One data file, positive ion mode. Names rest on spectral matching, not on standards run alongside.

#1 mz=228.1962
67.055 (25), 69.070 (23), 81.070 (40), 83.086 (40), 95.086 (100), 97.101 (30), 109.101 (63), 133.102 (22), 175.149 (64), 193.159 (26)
Ion formula C13H26NO2+; adduct and structure open. Likely class: Fatty Acyls. RT 251 s.
Peaks:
  67.055: C5H7+ (loss of C8H19NO2)
  69.070: C5H9+ (loss of C8H17NO2)
  81.070: C6H9+ (loss of C7H17NO2)
  83.086: C6H11+ (loss of C7H15NO2)
  95.086: C7H11+ (loss of C6H15NO2)
  97.101: C7H13+ (loss of C6H13NO2)
  109.101: C8H13+ (loss of C5H13NO2)
  133.102: C10H13+ (loss of C3H13NO2)
  175.149: C13H19+ (loss of 2 H2O + NH3)
  193.159: C13H21O+ (loss of H2O + NH3)

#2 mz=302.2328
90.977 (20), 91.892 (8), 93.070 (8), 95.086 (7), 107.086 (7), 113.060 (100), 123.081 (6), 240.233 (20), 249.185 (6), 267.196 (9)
Ion formula C16H32NO4+; adduct and structure open. RT 258 s.
Peaks:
  93.070: C7H9+
  95.086: C7H11+
  107.086: C8H11+ (loss of C8H21NO4)
  113.060: C6H9O2+ (loss of C10H23NO2)
  123.081: C8H11O+ (loss of C8H21NO3)
  240.233: C15H30NO+ (loss of CH2O3)
  249.185: C16H25O2+ (loss of 2 H2O + NH3)
  267.196: C16H27O3+ (loss of H2O + NH3)

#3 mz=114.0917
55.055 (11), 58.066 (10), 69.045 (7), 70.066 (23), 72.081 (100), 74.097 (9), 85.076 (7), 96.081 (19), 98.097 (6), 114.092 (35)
Ion formula C6H12NO+; adduct and structure open. RT 262 s.
Peaks:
  55.055: C4H7+ (loss of C2H5NO)
  58.066: C3H8N+ (loss of C3H4O)
  70.066: C4H8N+ (loss of C2H4O)
  72.081: C4H10N+ (loss of C2H2O)
  96.081: C6H10N+ (loss of H2O)
  114.092: precursor

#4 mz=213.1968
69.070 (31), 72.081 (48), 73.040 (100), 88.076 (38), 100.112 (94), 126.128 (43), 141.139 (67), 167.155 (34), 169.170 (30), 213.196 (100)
Likely formula C12H24N2O ([M+H]+, ion C12H25N2O+). RT 271 s.
Peaks:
  69.070: C5H9+ (loss of C7H16N2O)
  72.081: C4H10N+ (loss of C8H15NO)
  73.040: C2H5N2O+ (loss of C10H20)
  88.076: C4H10NO+ (loss of C8H15N)
  100.112: C6H14N+ (loss of C6H11NO)
  126.128: C8H16N+ (loss of C4H9NO)
  141.139: C8H17N2+ (loss of C4H8O)
  167.155: C10H19N2+ (loss of C2H6O)
  169.170: C10H21N2+ (loss of C2H4O)
  213.196: precursor
Ranked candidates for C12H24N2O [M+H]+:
  C=CCCCCCCCCCNC(N)=O (in silico) (0.12)
  none of these (0.88)

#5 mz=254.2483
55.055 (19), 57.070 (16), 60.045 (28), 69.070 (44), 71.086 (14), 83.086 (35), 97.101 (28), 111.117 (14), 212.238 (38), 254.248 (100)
Ion formula C16H32NO+; adduct and structure open. RT 272 s.
Peaks:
  55.055: C4H7+ (loss of C12H25NO)
  57.070: C4H9+ (loss of C12H23NO)
  60.045: C2H6NO+ (loss of C14H26)
  69.070: C5H9+ (loss of C11H23NO)
  71.086: C5H11+ (loss of C11H21NO)
  83.086: C6H11+ (loss of C10H21NO)
  97.101: C7H13+ (loss of C9H19NO)
  111.117: C8H15+ (loss of C8H17NO)
  212.238: C14H30N+ (loss of C2H2O)
  254.248: precursor
Ranked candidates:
  N-[(Z)-tetradec-9-enyl]acetamide, CCCCC=CCCCCCCCCNC(C)=O as [M+H]+ (0.12)
  N-(3-hydroxytetradecan-2-yl)acetamide, CCCCCCCCCCCC(O)C(C)NC(C)=O as [M+H-H2O]+ (0.07)
  none of these (0.81)

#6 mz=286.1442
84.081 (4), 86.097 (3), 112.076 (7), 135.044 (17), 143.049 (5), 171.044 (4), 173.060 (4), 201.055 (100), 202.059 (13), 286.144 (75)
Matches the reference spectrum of Piperine. Formula C17H19NO3, ion [M+H]+, structure O=C(C=CC=Cc1ccc2c(c1)OCO2)N1CCCCC1. RT 278 s.
Peaks:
  84.081: C5H10N+ tetrahydropyridinium (piperidine type)
  86.097: C5H12N+
  112.076: C6H10NO+ (loss of C11H10O2)
  135.044: C8H7O2+ (loss of C9H13NO)
  143.049: C10H7O+ (loss of C7H13NO2)
  171.044: C11H7O2+ (loss of C6H13NO)
  173.060: C11H9O2+ (loss of C6H11NO)
  201.055: C12H9O3+ (loss of C5H11N)
  286.144: precursor

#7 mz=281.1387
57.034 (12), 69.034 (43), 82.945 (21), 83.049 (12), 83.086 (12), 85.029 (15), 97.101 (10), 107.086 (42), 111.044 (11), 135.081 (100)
Ion formula C15H21O5+; adduct and structure open. RT 289 s.
Peaks:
  57.034: C3H5O+
  69.034: C4H5O+
  83.049: C5H7O+ (loss of C10H14O4)
  83.086: C6H11+ (loss of C9H10O5)
  85.029: C4H5O2+ (loss of C11H16O3)
  97.101: C7H13+ (loss of C8H8O5)
  107.086: C8H11+ (loss of C7H10O5)
  111.044: C6H7O2+ (loss of C9H14O3)
  135.081: C9H11O+ (loss of C6H10O4)
Ranked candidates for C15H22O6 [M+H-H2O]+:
  Cc1ccc(C2OC(CO)C(O)C(C(O)CO)O2)cc1C (0.27)
  Cc1ccc(C2OCC(O)C(C(O)C(O)CO)O2)cc1C (0.09)
  Cc1ccc(C2OCC(O)C(C(O)C(O)CO)O2)c(C)c1 (0.07)
  none of these (0.57)

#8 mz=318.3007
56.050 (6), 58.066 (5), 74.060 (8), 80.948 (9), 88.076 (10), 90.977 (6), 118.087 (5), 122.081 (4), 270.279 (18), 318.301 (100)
Ion formula C18H40NO3+; adduct and structure open. RT 289 s.
Peaks:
  56.050: C3H6N+
  58.066: C3H8N+
  74.060: C3H8NO+
  88.076: C4H10NO+
  118.087: C5H12NO2+
  122.081: C4H12NO3+ (loss of C14H28)
  270.279: C17H36NO+ (loss of CH4O2)
  318.301: precursor

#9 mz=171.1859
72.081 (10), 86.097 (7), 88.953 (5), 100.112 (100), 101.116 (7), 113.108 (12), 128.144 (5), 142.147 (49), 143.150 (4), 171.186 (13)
Likely formula C10H22N2 ([M+H]+, ion C10H23N2+). RT 291 s.
Peaks:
  72.081: C4H10N+ (loss of C6H13N)
  86.097: C5H12N+ (loss of C5H11N)
  100.112: C6H14N+ (loss of C4H9N)
  113.108: C6H13N2+ (loss of C4H10)
  128.144: C8H18N+ (loss of C2H5N)
  171.186: precursor
Ranked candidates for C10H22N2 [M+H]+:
  N,N,N',N'-tetraethylethene-1,2-diamine, CCN(C=CN(CC)CC)CC (0.17)
  none of these (0.83)

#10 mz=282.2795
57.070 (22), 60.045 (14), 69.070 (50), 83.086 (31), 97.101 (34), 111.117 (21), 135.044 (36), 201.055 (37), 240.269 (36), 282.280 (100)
Ion formula C18H36NO+; adduct and structure open. RT 292 s.
Peaks:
  57.070: C4H9+
  60.045: C2H6NO+
  69.070: C5H9+
  83.086: C6H11+ (loss of C12H25NO)
  97.101: C7H13+ (loss of C11H23NO)
  111.117: C8H15+ (loss of C10H21NO)
  240.269: C16H34N+ (loss of C2H2O)
  282.280: precursor
Ranked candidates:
  N-[(2S,3R)-3-hydroxyhexadecan-2-yl]acetamide, CCCCCCCCCCCCCC(O)C(C)NC(C)=O as [M+H-H2O]+ (0.24)
  N-[(E)-hexadec-2-enyl]acetamide, CCCCCCCCCCCCCC=CCNC(C)=O as [M+H]+ (0.05)
  none of these (0.71)

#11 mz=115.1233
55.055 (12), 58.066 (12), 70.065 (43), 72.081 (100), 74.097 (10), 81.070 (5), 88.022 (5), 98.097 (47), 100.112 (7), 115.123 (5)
Ion formula C6H15N2+; adduct and structure open. RT 295 s.
Peaks:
  55.055: C4H7+ (loss of C2H8N2)
  58.066: C3H8N+ (loss of C3H7N)
  70.065: C4H8N+ (loss of C2H7N)
  72.081: C4H10N+ (loss of C2H5N)
  74.097: C4H12N+ (loss of C2H3N)
  98.097: C6H12N+ (loss of NH3)
  115.123: precursor

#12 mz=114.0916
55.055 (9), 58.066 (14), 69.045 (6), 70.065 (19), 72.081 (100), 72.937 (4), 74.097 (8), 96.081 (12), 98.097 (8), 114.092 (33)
Ion formula C6H12NO+; adduct and structure open. RT 312 s.
Peaks:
  55.055: C4H7+ (loss of C2H5NO)
  58.066: C3H8N+ (loss of C3H4O)
  70.065: C4H8N+ (loss of C2H4O)
  72.081: C4H10N+ (loss of C2H2O)
  96.081: C6H10N+ (loss of H2O)
  114.092: precursor

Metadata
Organism: Homo sapiens
MS platform: Q Exactive
Run details: material: serum
Dataset: U19 T1000 Serum Untargeted Metabolomics
